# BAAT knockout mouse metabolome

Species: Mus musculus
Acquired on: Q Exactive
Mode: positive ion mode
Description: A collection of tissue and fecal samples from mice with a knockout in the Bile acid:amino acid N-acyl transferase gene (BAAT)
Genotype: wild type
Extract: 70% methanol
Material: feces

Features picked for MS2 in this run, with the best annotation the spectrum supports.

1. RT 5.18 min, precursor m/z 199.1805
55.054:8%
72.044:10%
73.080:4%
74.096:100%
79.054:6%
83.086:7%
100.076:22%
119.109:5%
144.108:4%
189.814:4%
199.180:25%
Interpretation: Ion C11H23N2O+, likely [M+H]+ of C11H22N2O; structure open. Confidence 0.95.
Peak formulas, by exact mass: 55.054: C4H7+ | 72.044: C3H6NO+ | 74.096: C4H12N+ | 79.054: C6H7+ | 83.086: C6H11+ | 100.076: C5H10NO+ (C6H13N lost) | 199.180: precursor
Candidates for C11H22N2O [M+H]+, with the chance of each: 0.20 3-cyclohexyl-1,1-diethylurea, CCN(CC)C(=O)NC1CCCCC1 | 0.80 none of these

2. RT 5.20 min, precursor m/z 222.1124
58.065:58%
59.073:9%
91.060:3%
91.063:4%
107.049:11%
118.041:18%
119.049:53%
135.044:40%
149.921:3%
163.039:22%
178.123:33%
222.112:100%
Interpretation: The ion is C12H16NO3+. Confidence 1.00.
Peak formulas, by exact mass: 58.065: C3H8N+ | 107.049: C7H7O+ | 118.041: C8H6O+• | 119.049: C8H7O+ | 135.044: C8H7O2+ (C4H9NO lost) | 163.039: C9H7O3+ (C3H9N lost) | 178.123: C11H16NO+ (CO2 lost) | 222.112: precursor

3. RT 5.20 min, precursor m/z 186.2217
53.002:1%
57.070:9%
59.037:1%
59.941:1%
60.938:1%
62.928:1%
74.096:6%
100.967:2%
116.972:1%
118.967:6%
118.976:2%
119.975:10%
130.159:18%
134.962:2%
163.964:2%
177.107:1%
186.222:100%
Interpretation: The ion is C12H28N+. Confidence 1.00.
Peak formulas, by exact mass: 57.070: C4H9+ | 74.096: C4H12N+ | 130.159: C8H20N+ (C4H8 lost) | 186.222: precursor

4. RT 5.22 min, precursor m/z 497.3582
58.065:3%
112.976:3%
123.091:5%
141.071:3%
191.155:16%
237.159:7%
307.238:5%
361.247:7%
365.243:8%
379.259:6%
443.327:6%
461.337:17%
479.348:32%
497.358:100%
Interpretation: Formula only (level 4): C27H48N2O6, [M+H]+.
Peak formulas, by exact mass: 58.065: C3H8N+ | 123.091: C7H11N2+ | 191.155: C12H19N2+ | 237.159: C13H21N2O2+ | 307.238: C18H31N2O2+ | 365.243: C20H33N2O4+ | 379.259: C21H35N2O4+ | 443.327: C27H43N2O3+ (3 H2O lost) | 461.337: C27H45N2O4+ (2 H2O lost) | 479.348: C27H47N2O5+ (H2O lost) | 497.358: precursor

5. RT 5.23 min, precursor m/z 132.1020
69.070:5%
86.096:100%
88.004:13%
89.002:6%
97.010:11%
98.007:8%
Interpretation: Ion C6H14NO2+, likely [M+H]+ of C6H13NO2; structure open. Class: Carboxylic acids and derivatives. Confidence 1.00.
Peak formulas, by exact mass: 69.070: C5H9+ (CH5NO2 lost) | 86.096: C5H12N+ (CH2O2 lost)
Candidates for C6H13NO2 [M+H]+, with the chance of each: 0.13 Leucine, CC(C)CC(N)C(=O)O | 0.06 Isoleucine, CCC(C)C(N)C(=O)O | 0.04 Norleucine, CCCCC(N)C(=O)O | 0.77 none of these
